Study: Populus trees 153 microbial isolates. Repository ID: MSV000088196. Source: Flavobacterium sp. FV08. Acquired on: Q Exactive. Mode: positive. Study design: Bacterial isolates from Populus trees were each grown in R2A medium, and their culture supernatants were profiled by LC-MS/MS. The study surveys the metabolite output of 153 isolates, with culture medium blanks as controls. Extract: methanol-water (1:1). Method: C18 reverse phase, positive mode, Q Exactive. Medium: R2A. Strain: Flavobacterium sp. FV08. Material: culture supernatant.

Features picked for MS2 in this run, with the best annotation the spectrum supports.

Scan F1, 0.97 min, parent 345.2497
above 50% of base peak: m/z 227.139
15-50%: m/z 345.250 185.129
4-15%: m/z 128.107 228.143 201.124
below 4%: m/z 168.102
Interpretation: C16H33N4O4+; most likely C16H32N4O4 as [M+H]+. No structure assigned.
Chance of each structure for C16H32N4O4 [M+H]+: CC(=O)NCCCCCNC(=O)CCC(=O)N(O)CCCCCN (in silico) (0.19) | other (0.81)
Fragment ions: 128.107: C7H14NO+ | 185.129: C9H17N2O2+ | 201.124: C9H17N2O3+ | 227.139: C11H19N2O3+ | 345.250: C16H33N4O4+ precursor

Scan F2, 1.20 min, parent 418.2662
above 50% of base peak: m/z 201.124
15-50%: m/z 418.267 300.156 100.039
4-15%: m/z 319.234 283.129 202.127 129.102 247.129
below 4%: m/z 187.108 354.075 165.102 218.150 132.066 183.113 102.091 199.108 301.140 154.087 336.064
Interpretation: Ion formula C18H36N5O6+; adduct and structure open.
Fragment ions: 100.039: C4H6NO2+ | 129.102: C6H13N2O+ | 201.124: C9H17N2O3+ | 247.129: C10H19N2O5+ | 300.156: C13H22N3O5+ | 319.234: C14H31N4O4+ (C4H5NO2 lost) | 418.267: C18H36N5O6+ precursor

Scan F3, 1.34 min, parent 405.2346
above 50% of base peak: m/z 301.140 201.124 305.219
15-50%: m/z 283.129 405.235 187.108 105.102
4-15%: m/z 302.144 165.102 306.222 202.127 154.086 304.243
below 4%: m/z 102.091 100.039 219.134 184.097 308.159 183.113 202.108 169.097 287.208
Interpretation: C17H33N4O7+; most likely C17H32N4O7 as [M+H]+. No structure assigned. Class: Fatty Acyls.
Chance of each structure for C17H32N4O7 [M+H]+: NCCCCN(O)C(=O)CCC(=O)NCCCCCN(O)C(=O)CCC(=O)O (in silico) (0.16) | other (0.84)
Fragment ions: 105.102: C4H13N2O+ | 154.086: C8H12NO2+ | 165.102: C9H13N2O+ | 187.108: C8H15N2O3+ | 201.124: C9H17N2O3+ | 301.140: C13H21N2O6+ | 305.219: C13H29N4O4+ | 405.235: C17H33N4O7+ precursor

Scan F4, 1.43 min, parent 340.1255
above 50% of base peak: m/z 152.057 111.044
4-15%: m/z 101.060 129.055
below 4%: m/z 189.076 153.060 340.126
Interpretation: C13H18N5O6+; most likely C13H17N5O6 as [M+H]+. No structure assigned. Class: Purine nucleosides.
Chance of each structure for C13H17N5O6 [M+H]+: COC1C(O)C(COC(C)=O)OC1n1cnc2c(=O)nc(N)[nH]c21 (in silico) (0.06) | COC1C(O)C(CO)OC1n1cnc2c(=O)[nH]c(NC(C)=O)nc21 (0.04) | COC1OC2C(C(C)O)OC(n3cnc4c(=O)[nH]c(N)nc43)C2O1 (0.04) | other (0.86)
Fragment ions: 101.060: C5H9O2+ | 111.044: C6H7O2+ | 129.055: C6H9O3+ | 152.057: C5H6N5O+ | 340.126: C13H18N5O6+ precursor

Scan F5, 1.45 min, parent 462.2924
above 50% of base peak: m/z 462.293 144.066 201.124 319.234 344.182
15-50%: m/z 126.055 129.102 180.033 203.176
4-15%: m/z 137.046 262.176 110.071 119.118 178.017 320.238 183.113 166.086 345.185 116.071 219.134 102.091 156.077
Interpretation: C20H40N5O7+; most likely C20H39N5O7 as [M+H]+. No structure assigned.
Chance of each structure for C20H39N5O7 [M+H]+: NCCCCCN(O)C(=O)CCC(=O)NCCCCCN(O)C(=O)CCC(=O)NCCO (in silico) (0.16) | other (0.84)
Fragment ions: 102.091: C5H12NO+ | 110.071: C5H8N3+ | 116.071: C5H10NO2+ | 119.118: C5H15N2O+ | 126.055: C6H8NO2+ | 129.102: C6H13N2O+ | 137.046: C5H5N4O+ | 144.066: C6H10NO3+ | 156.077: C6H10N3O2+ | 166.086: C9H12NO2+ | 183.113: C9H15N2O2+ | 201.124: C9H17N2O3+ | 203.176: C10H23N2O2+ | 219.134: C9H19N2O4+ | 262.176: C11H24N3O4+ | 319.234: C14H31N4O4+ | 344.182: C15H26N3O6+ | 462.293: C20H40N5O7+ precursor

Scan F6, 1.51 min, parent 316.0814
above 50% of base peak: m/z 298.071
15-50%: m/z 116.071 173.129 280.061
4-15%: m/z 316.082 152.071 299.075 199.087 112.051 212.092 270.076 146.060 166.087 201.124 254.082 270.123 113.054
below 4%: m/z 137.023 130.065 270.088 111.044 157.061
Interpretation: C16H14NO6+; most likely C16H13NO6 as [M+H]+. No structure assigned.
Fragment ions: 146.060: C9H8NO+ | 152.071: C8H10NO2+ | 254.082: C15H12NO3+ (CH2O3 lost) | 270.076: C15H12NO4+ (CH2O2 lost) | 280.061: C16H10NO4+ (2 H2O lost) | 298.071: C16H12NO5+ (H2O lost) | 316.082: C16H14NO6+ precursor

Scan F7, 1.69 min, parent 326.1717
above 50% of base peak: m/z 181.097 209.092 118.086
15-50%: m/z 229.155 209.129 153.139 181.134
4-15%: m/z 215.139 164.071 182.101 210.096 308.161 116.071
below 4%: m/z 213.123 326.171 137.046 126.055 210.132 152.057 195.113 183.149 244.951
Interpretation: C15H24N3O5+; most likely C15H23N3O5 as [M+H]+. No structure assigned.
Fragment ions: 116.071: C5H10NO2+ | 118.086: C5H12NO2+ | 153.139: C9H17N2+ | 164.071: C9H10NO2+ | 181.097: C9H13N2O2+ | 181.134: C10H17N2O+ | 209.092: C10H13N2O3+ | 209.129: C11H17N2O2+ | 215.139: C10H19N2O3+ | 229.155: C11H21N2O3+ (C4H3NO2 lost) | 308.161: C15H22N3O4+ (H2O lost) | 326.171: C15H24N3O5+ precursor

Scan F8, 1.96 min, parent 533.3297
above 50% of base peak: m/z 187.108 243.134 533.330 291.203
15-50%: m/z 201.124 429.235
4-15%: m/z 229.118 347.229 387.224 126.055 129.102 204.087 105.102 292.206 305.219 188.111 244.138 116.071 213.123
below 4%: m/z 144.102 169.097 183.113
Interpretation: C23H45N6O8+; most likely C23H44N6O8 as [M+H]+. No structure assigned. Class: Fatty Acyls.
Fragment ions: 105.102: C4H13N2O+ | 116.071: C5H10NO2+ | 126.055: C6H8NO2+ | 129.102: C6H13N2O+ | 187.108: C8H15N2O3+ | 201.124: C9H17N2O3+ | 204.087: C8H14NO5+ | 213.123: C10H17N2O3+ | 229.118: C10H17N2O4+ | 243.134: C11H19N2O4+ | 291.203: C12H27N4O4+ | 305.219: C13H29N4O4+ | 347.229: C15H31N4O5+ | 387.224: C17H31N4O6+ | 429.235: C19H33N4O7+ | 533.330: C23H45N6O8+ precursor

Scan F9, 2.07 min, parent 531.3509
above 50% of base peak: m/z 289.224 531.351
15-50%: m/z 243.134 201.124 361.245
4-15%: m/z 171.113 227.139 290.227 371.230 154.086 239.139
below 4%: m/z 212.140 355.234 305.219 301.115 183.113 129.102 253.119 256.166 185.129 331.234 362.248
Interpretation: C24H47N6O7+; most likely C24H46N6O7 as [M+H]+. No structure assigned. Class: Fatty Acyls.
Chance of each structure for C24H46N6O7 [M+H]+: CC(=O)NCCCCCNC(=O)CCC(=O)N(O)CCCCCNC(=O)CCC(=O)N(O)CCCCN (in silico) (0.07) | CC(=O)N(O)CCCCCNC(=O)CCC(=O)N(O)CCCCCNC(=O)CCC(=O)NCCCCN (in silico) (0.05) | other (0.88)
Fragment ions: 154.086: C8H12NO2+ | 171.113: C8H15N2O2+ | 201.124: C9H17N2O3+ | 227.139: C11H19N2O3+ | 239.139: C12H19N2O3+ | 243.134: C11H19N2O4+ | 289.224: C13H29N4O3+ | 361.245: C16H33N4O5+ | 371.230: C17H31N4O5+ | 531.351: C24H47N6O7+ precursor

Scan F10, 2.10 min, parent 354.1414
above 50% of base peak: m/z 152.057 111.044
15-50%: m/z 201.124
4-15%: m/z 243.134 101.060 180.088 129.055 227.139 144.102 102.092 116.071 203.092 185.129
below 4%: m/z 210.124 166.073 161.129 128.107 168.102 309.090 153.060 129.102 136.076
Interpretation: C14H20N5O6+; most likely C14H19N5O6 as [M+H]+. No structure assigned.
Fragment ions: 101.060: C5H9O2+ | 102.092: C5H12NO+ | 111.044: C6H7O2+ | 116.071: C5H10NO2+ | 129.055: C6H9O3+ | 144.102: C7H14NO2+ | 152.057: C5H6N5O+ | 180.088: C7H10N5O+ | 185.129: C9H17N2O2+ | 201.124: C9H17N2O3+ | 203.092: C9H15O5+ | 227.139: C11H19N2O3+ | 243.134: C11H19N2O4+

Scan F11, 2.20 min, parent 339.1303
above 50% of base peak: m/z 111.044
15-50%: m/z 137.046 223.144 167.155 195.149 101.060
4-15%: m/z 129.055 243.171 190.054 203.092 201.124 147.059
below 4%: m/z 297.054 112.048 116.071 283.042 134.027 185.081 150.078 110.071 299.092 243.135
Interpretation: C14H19N4O6+; most likely C14H18N4O6 as [M+H]+. No structure assigned.
Fragment ions: 101.060: C5H9O2+ | 111.044: C6H7O2+ | 129.055: C6H9O3+ | 137.046: C5H5N4O+ | 195.149: C11H19N2O+ | 203.092: C9H15O5+ | 223.144: C12H19N2O2+

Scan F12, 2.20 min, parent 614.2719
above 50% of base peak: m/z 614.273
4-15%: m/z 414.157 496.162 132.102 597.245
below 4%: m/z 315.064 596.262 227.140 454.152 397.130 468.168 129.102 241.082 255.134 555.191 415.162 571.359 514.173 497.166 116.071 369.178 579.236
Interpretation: Level 4: C30H37F2N7O3S | [M+H]+.
Fragment ions: 116.071: C5H10NO2+ | 129.102: C6H13N2O+ | 132.102: C6H14NO2+ | 255.134: C10H21F2N2OS+ | 397.130: C21H19F2N4S+ | 454.152: C23H22F2N5OS+ | 496.162: C25H24F2N5O2S+ | 514.173: C25H26F2N5O3S+ | 579.236: C30H33F2N6O2S+ (H2O + NH3 lost) | 596.262: C30H36F2N7O2S+ (H2O lost) | 597.245: C30H35F2N6O3S+ (NH3 lost) | 614.273: C30H38F2N7O3S+ precursor

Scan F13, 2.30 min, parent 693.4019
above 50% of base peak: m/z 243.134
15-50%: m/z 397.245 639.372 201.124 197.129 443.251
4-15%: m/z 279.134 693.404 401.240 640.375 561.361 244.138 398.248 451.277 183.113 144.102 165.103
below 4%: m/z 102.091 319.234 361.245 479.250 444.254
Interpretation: C30H57N6O12+; most likely C30H56N6O12 as [M+H]+. No structure assigned. Class: Organooxygen compounds.
Fragment ions: 144.102: C7H14NO2+ | 165.103: C9H13N2O+ | 183.113: C9H15N2O2+ | 197.129: C10H17N2O2+ | 201.124: C9H17N2O3+ | 243.134: C11H19N2O4+ | 279.134: C14H19N2O4+ | 397.245: C19H33N4O5+ | 401.240: C18H33N4O6+ | 443.251: C20H35N4O7+ | 451.277: C19H39N4O8+ | 561.361: C25H49N6O8+ | 639.372: C30H51N6O9+ (3 H2O lost) | 693.404: C30H57N6O12+ precursor

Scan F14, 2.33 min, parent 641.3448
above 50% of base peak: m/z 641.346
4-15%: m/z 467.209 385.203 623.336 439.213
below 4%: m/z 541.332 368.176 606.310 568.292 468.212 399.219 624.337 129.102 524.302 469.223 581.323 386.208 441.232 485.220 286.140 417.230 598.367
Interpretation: Level 4: C30H54N2O9S | [M+Na]+.
Fragment ions: 129.102: C6H13N2O+ | 368.176: C18H28N2O4S+• | 385.203: C18H34NaO5S+ | 399.219: C19H36NaO5S+ | 417.230: C19H38NaO6S+ | 439.213: C21H36NaO6S+ | 441.232: C23H37O6S+ | 467.209: C22H36NaO7S+ | 524.302: C26H47NNaO6S+ | 541.332: C28H49N2O6S+ | 568.292: C27H47NNaO8S+ (C3H7NO lost) | 581.323: C28H50N2NaO7S+ (C2H4O2 lost) | 623.336: C30H52N2NaO8S+ (H2O lost) | 641.346: C30H54N2NaO9S+ precursor

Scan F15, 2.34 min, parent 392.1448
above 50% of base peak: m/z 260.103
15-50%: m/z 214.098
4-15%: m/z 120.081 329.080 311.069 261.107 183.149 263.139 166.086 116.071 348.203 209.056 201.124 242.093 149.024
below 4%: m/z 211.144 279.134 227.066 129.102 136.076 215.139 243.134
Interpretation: C18H22N3O7+; most likely C18H21N3O7 as [M+H]+. No structure assigned.
Chance of each structure for C18H21N3O7 [M+H]+: O=C(NC(Cc1ccccc1)C(=O)O)c1cn(C2OC(CO)C(O)C2O)cn1 (in silico) (0.12) | other (0.88)
Fragment ions: 116.071: C5H10NO2+ | 120.081: C8H10N+ | 149.024: C8H5O3+ | 166.086: C9H12NO2+ | 201.124: C9H17N2O3+ | 209.056: C9H9N2O4+ | 214.098: C12H12N3O+ | 242.093: C13H12N3O2+ | 260.103: C13H14N3O3+ | 263.139: C14H19N2O3+

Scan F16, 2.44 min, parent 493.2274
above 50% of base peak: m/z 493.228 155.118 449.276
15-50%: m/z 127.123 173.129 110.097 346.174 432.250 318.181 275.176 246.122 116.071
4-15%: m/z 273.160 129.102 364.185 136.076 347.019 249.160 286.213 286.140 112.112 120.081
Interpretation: C21H34N4NaO8+; most likely C21H34N4O8 as [M+Na]+. No structure assigned. Class: Polypeptides. This ion alone may not settle the call.
Fragment ions: 110.097: C7H12N+ | 112.112: C7H14N+ | 116.071: C5H10NO2+ | 120.081: C8H10N+ | 127.123: C7H15N2+ | 129.102: C6H13N2O+ | 136.076: C8H10NO+ | 155.118: C8H15N2O+ | 173.129: C8H17N2O2+ | 246.122: C11H17N3NaO2+ | 249.160: C14H21N2O2+ | 273.160: C16H21N2O2+ | 275.176: C16H23N2O2+ | 286.140: C12H20N3O5+ | 286.213: C14H28N3O3+ | 346.174: C16H25N3NaO4+ | 364.185: C16H27N3NaO5+ | 493.228: C21H34N4NaO8+ precursor

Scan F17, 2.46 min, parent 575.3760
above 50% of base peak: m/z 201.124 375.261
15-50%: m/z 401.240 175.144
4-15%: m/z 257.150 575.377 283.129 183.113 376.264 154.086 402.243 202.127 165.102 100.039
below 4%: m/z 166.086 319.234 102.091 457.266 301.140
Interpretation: C26H51N6O8+; most likely C26H50N6O8 as [M+H]+. No structure assigned. Class: Fatty Acyls.
Chance of each structure for C26H50N6O8 [M+H]+: CCC(=O)N(O)CCCCCNC(=O)CCC(=O)N(O)CCCCCNC(=O)CCC(=O)N(O)CCCCCN (0.45) | CC(=O)N(O)CCCCCCNC(=O)CCC(=O)N(O)CCCCCNC(=O)CCC(=O)N(O)CCCCCN (in silico) (0.05) | other (0.50)
Fragment ions: 100.039: C4H6NO2+ | 154.086: C8H12NO2+ | 165.102: C9H13N2O+ | 175.144: C8H19N2O2+ | 183.113: C9H15N2O2+ | 201.124: C9H17N2O3+ | 257.150: C12H21N2O4+ | 283.129: C13H19N2O5+ | 375.261: C17H35N4O5+ | 401.240: C18H33N4O6+ | 575.377: C26H51N6O8+ precursor

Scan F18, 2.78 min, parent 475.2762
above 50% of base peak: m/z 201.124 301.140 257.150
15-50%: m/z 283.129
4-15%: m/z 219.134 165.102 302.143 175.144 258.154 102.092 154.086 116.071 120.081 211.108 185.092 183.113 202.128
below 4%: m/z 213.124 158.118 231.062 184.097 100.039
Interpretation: C21H39N4O8+; most likely C21H38N4O8 as [M+H]+. No structure assigned. Class: Fatty Acyls.
Fragment ions: 102.092: C5H12NO+ | 116.071: C5H10NO2+ | 120.081: C8H10N+ | 154.086: C8H12NO2+ | 165.102: C9H13N2O+ | 175.144: C8H19N2O2+ | 183.113: C9H15N2O2+ | 185.092: C8H13N2O3+ | 201.124: C9H17N2O3+ | 211.108: C10H15N2O3+ | 219.134: C9H19N2O4+ | 257.150: C12H21N2O4+ | 283.129: C13H19N2O5+ | 301.140: C13H21N2O6+

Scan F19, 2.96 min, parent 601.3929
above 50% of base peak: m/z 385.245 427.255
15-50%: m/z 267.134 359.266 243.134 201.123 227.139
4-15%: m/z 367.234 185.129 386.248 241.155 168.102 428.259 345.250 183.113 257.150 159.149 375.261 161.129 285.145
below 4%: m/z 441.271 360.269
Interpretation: C28H53N6O8+; most likely C28H52N6O8 as [M+H]+. No structure assigned.
Chance of each structure for C28H52N6O8 [M+H]+: CCC(=O)NCCCCCN(O)C(=O)CCC(=O)NCCCCCN(O)C(=O)CCC(=O)NCCCCCNC(C)=O (in silico) (0.17) | CC(=O)NCCCCCNC(=O)CCC(=O)N(O)CCCCCNC(=O)CCC(=O)NCCCCCNC(=O)CCO (0.06) | other (0.77)
Fragment ions: 159.149: C8H19N2O+ | 161.129: C7H17N2O2+ | 168.102: C9H14NO2+ | 183.113: C9H15N2O2+ | 185.129: C9H17N2O2+ | 201.123: C9H17N2O3+ | 227.139: C11H19N2O3+ | 241.155: C12H21N2O3+ | 243.134: C11H19N2O4+ | 257.150: C12H21N2O4+ | 267.134: C13H19N2O4+ | 285.145: C13H21N2O5+ | 345.250: C16H33N4O4+ | 359.266: C17H35N4O4+ | 367.234: C18H31N4O4+ | 375.261: C17H35N4O5+ | 385.245: C18H33N4O5+ | 427.255: C20H35N4O6+

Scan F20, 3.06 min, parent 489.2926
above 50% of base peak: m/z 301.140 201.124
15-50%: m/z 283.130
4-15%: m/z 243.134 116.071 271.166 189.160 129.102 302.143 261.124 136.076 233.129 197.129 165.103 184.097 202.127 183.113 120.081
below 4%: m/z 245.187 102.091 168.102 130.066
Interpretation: C22H41N4O8+; most likely C22H40N4O8 as [M+H]+. No structure assigned. Class: Fatty Acyls.
Fragment ions: 116.071: C5H10NO2+ | 120.081: C8H10N+ | 129.102: C6H13N2O+ | 136.076: C8H10NO+ | 165.103: C9H13N2O+ | 183.113: C9H15N2O2+ | 184.097: C9H14NO3+ | 189.160: C9H21N2O2+ | 197.129: C10H17N2O2+ | 201.124: C9H17N2O3+ | 233.129: C13H17N2O2+ | 243.134: C11H19N2O4+ | 261.124: C14H17N2O3+ | 271.166: C13H23N2O4+ | 283.130: C13H19N2O5+ | 301.140: C13H21N2O6+

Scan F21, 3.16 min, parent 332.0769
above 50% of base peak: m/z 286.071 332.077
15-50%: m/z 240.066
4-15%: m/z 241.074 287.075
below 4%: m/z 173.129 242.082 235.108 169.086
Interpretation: Best formula C16H13NO7 as [M+H]+; not identified further.
Fragment ions: 240.066: C14H10NO3+ (C2H4O4 lost) | 241.074: C14H11NO3+• | 286.071: C15H12NO5+ (CH2O2 lost) | 332.077: C16H14NO7+ precursor

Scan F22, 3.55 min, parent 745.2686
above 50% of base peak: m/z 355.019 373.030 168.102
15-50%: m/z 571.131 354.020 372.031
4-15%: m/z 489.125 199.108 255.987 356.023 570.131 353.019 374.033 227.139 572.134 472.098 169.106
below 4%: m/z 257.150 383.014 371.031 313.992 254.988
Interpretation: No annotation.

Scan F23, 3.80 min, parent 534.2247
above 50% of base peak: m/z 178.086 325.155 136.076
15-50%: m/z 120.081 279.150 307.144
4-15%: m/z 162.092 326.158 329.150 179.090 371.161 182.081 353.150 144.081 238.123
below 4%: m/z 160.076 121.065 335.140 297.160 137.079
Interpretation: C29H32N3O7+; most likely C29H31N3O7 as [M+H]+. No structure assigned. Class: Polypeptides.
Fragment ions: 120.081: C8H10N+ | 136.076: C8H10NO+ | 144.081: C10H10N+ | 162.092: C10H12NO+ | 178.086: C10H12NO2+ | 182.081: C9H12NO3+ | 238.123: C16H16NO+ | 279.150: C18H19N2O+ | 307.144: C19H19N2O2+ | 325.155: C19H21N2O3+ | 329.150: C18H21N2O4+ | 353.150: C20H21N2O4+ | 371.161: C20H23N2O5+

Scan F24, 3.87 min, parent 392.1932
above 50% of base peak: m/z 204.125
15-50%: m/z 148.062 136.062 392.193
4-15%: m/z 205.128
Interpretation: C18H26N5O5+; most likely C18H25N5O5 as [M+H]+. No structure assigned. Class: Purine nucleosides.
Fragment ions: 136.062: C5H6N5+ | 148.062: C6H6N5+ | 204.125: C10H14N5+ | 392.193: C18H26N5O5+ precursor

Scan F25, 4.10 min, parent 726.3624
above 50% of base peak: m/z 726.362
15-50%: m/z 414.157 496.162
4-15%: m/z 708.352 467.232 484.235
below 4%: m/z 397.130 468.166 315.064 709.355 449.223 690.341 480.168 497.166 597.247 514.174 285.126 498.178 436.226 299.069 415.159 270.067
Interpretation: Ion C36H49FN7O8+; neutral C36H48FN7O8, RDBE 16; structure open.
Fragment ions: 285.126: C14H14FN6+ | 299.069: C13H8FN6O2+ | 315.064: C13H8FN6O3+ | 436.226: C23H27FN7O+ | 468.166: C25H26NO8+ | 480.168: C24H23FN5O5+ | 496.162: C24H23FN5O6+ | 498.178: C24H25FN5O6+ | 514.174: C24H25FN5O7+ | 597.247: C29H34FN6O7+ | 690.341: C36H45FN7O6+ (2 H2O lost) | 708.352: C36H47FN7O7+ (H2O lost) | 726.362: C36H49FN7O8+ precursor
